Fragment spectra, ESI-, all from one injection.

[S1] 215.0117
[72.9931,46] C2HO3- (loss of C7H7ClO)
[117.0347,100] C8H5O- (loss of CH3ClO3)
[153.0112,18] C8H6ClO- (loss of CH2O3)
[197.0011,82] C9H6ClO3- (loss of H2O)
[202.0788,17]
[215.0117,89] precursor
-> Likely formula C9H9ClO4 ([M-H]-, ion C9H8ClO4-). Likely class: Phenylpropanoic acids.
Candidates for C9H9ClO4 [M-H]-, with the chance of each: 15% 3-(3-chloro-4-hydroxyphenyl)-2-hydroxypropanoic acid, O=C(O)C(O)Cc1ccc(O)c(Cl)c1 (in silico) | 4% 3-(2-chloro-3-hydroxyphenyl)-2-hydroxypropanoic acid, O=C(O)C(O)Cc1cccc(O)c1Cl | 4% 3-(4-chloro-3-hydroxyphenyl)-2-hydroxypropanoic acid, O=C(O)C(O)Cc1ccc(Cl)c(O)c1 | 77% something else

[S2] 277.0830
[58.0299,28] C2H4NO-
[130.0663,92] C9H8N- (loss of C4H5NO5)
[144.0455,42] C9H6NO- (loss of C4H7NO4)
[146.0613,23] C9H8NO- (loss of C4H5NO4)
[174.0560,100] C10H8NO2- (loss of C3H5NO3)
[190.0509,66] C10H8NO3- (loss of C3H5NO2)
[202.0788,29]
-> Likely formula C13H14N2O5 ([M-H]-, ion C13H13N2O5-).
Candidates for C13H14N2O5 [M-H]-, with the chance of each: 5% 2-acetamido-4-(2-formamidophenyl)-4-oxobutanoic acid, CC(=O)NC(CC(=O)c1ccccc1NC=O)C(=O)O (in silico) | 4% CC(=O)NC(CC1(O)C(=O)Nc2ccccc21)C(=O)O (in silico) | 3% CC(=O)N1C(C(=O)O)CC2(O)c3ccccc3NC12O | 88% something else

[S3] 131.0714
[57.0347,24] C3H5O- (loss of C3H6O2)
[73.0296,48] C3H5O2- (loss of C3H6O)
[85.0296,39] C4H5O2- (loss of C2H6O)
[85.0659,100] C5H9O- (loss of CH2O2)
[101.0245,18] C4H5O3- (loss of C2H6)
[113.0246,23]
[131.0715,92] precursor
-> Ion formula C6H11O3-; adduct and structure open.

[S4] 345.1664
[155.0827,100] C7H11N2O2- (loss of C8H14O5)
[202.0788,39]
[237.1246,19] C12H17N2O3- (loss of C3H8O4)
[267.1352,30] C13H19N2O4- (loss of C2H6O3)
[299.1608,18] C14H23N2O5- (loss of CH2O2)
-> Ion formula C15H25N2O7-; adduct and structure open. Likely class: Carboxylic acids and derivatives.

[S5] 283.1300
[58.0298,23] C2H4NO-
[74.0247,12] C2H4NO2-
[81.0345,9] C5H5O-
[84.0454,18] C4H6NO- (loss of C9H13NO4)
[98.0613,12] C5H8NO- (loss of C8H11NO4)
[108.0453,10] C6H6NO- (loss of C7H13NO4)
[110.0612,10] C6H8NO- (loss of C7H11NO4)
[111.0452,71] C6H7O2- (loss of C7H12N2O3)
[111.0561,11] C5H7N2O- (loss of C8H12O4)
[112.0403,22] C5H6NO2- (loss of C8H13NO3)
[125.0719,17] C6H9N2O- (loss of C7H10O4)
[127.0876,20] C6H11N2O- (loss of C7H8O4)
[129.0669,100] C5H9N2O2- (loss of C8H10O3)
[171.0774,81] C7H11N2O3- (loss of C6H8O2)
[202.0788,38]
[241.1185,10] C11H17N2O4- (loss of C2H2O)
[283.1297,60] precursor
-> Likely formula C13H20N2O5 ([M-H]-, ion C13H19N2O5-). Likely class: Carboxylic acids and derivatives.

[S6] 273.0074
[105.0710,9] C8H9- (loss of C2O7S)
[130.0875,14]
[134.0373,8]
[143.1192,19]
[149.0609,45] C9H9O2- (loss of CO5S)
[167.0714,67]
[193.0507,100] C10H9O4- (loss of SO3)
[202.0788,20]
[229.1199,15]
[273.0077,63] precursor
-> Likely formula C10H10O7S ([M-H]-, ion C10H9O7S-).

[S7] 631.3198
[98.0247,18] C4H4NO2-
[99.0451,40] C5H7O2-
[111.0454,24] C6H7O2-
[111.0565,25] C5H7N2O-
[129.0558,17] C6H9O3-
[129.0672,8] C5H9N2O2-
[153.0668,20] C7H9N2O2-
[155.0824,8] C7H11N2O2-
[171.0775,32] C7H11N2O3-
[202.0788,34]
[209.1294,14] C11H17N2O2-
[283.1298,28] C13H19N2O5-
[285.1447,12] C13H21N2O5-
[315.1560,100] C14H23N2O6-
-> Ion formula C28H47N4O12-; adduct and structure open. Likely class: Carboxylic acids and derivatives. Another ion of the same compound would help confirm this.

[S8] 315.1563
[58.0298,13] C2H4NO-
[98.0248,19] C4H4NO2-
[99.0451,71] C5H7O2-
[110.0612,10] C6H8NO-
[111.0452,56] C6H7O2-
[111.0563,36] C5H7N2O-
[112.0404,15] C5H6NO2-
[127.0876,18] C6H11N2O- (loss of C8H12O5)
[129.0559,76] C6H9O3- (loss of C8H14N2O3)
[129.0669,13] C5H9N2O2- (loss of C9H14O4)
[153.0669,55] C7H9N2O2- (loss of C7H14O4)
[155.0826,27] C7H11N2O2- (loss of C7H12O4)
[171.0774,93] C7H11N2O3- (loss of C7H12O3)
[202.0788,57]
[209.1295,49] C11H17N2O2- (loss of C3H6O4)
[221.1295,23] C12H17N2O2- (loss of C2H6O4)
[253.1191,17] C12H17N2O4- (loss of C2H6O2)
[255.1352,13] C12H19N2O4- (loss of C2H4O2)
[283.1300,54] C13H19N2O5- (loss of CH4O)
[285.1459,23] C13H21N2O5- (loss of CH2O)
[297.1458,11] C14H21N2O5- (loss of H2O)
[315.1560,100] precursor
-> Ion formula C14H23N2O6-; adduct and structure open. Likely class: Carboxylic acids and derivatives.

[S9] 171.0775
[58.0299,10] C2H4NO- (loss of C5H7NO2)
[84.0455,8] C4H6NO- (loss of C3H5NO2)
[111.0565,100] C5H7N2O- (loss of C2H4O2)
[112.0405,10] C5H6NO2- (loss of C2H5NO)
[125.0721,9] C6H9N2O- (loss of CH2O2)
[127.0767,16]
[129.0670,64] C5H9N2O2- (loss of C2H2O)
[153.0671,49] C7H9N2O2- (loss of H2O)
[171.0779,76] precursor
-> Ion formula C7H11N2O3-; adduct and structure open. Likely class: Carboxylic acids and derivatives.

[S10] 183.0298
[79.0189,37] C5H3O- (loss of C3H4O4)
[139.0401,100] C7H7O3- (loss of CO2)
[183.0300,88] precursor
-> Likely formula C8H8O5 ([M-H]-, ion C8H7O5-).

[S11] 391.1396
[79.0190,100] C5H3O-
[109.0659,17] C7H9O-
[151.0765,26] C9H11O2-
[195.0663,97] C10H11O4- (loss of C10H12O4)
[202.0788,18]
-> Ion formula C20H23O8-; adduct and structure open.

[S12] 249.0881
[58.0299,8] C2H4NO- (loss of C10H9NO3)
[92.0505,3]
[118.0663,17] C8H8N- (loss of C4H5NO4)
[128.0507,16] C9H6N- (loss of C3H7NO4)
[131.0378,15] C8H5NO-•
[144.0457,100] C9H6NO- (loss of C3H7NO3)
[146.0613,37] C9H8NO- (loss of C3H5NO3)
[172.0406,4]
[190.0511,60] C10H8NO3- (loss of C2H5NO)
[202.0788,9]
-> Ion formula C12H13N2O4-; adduct and structure open. Likely class: Organooxygen compounds.
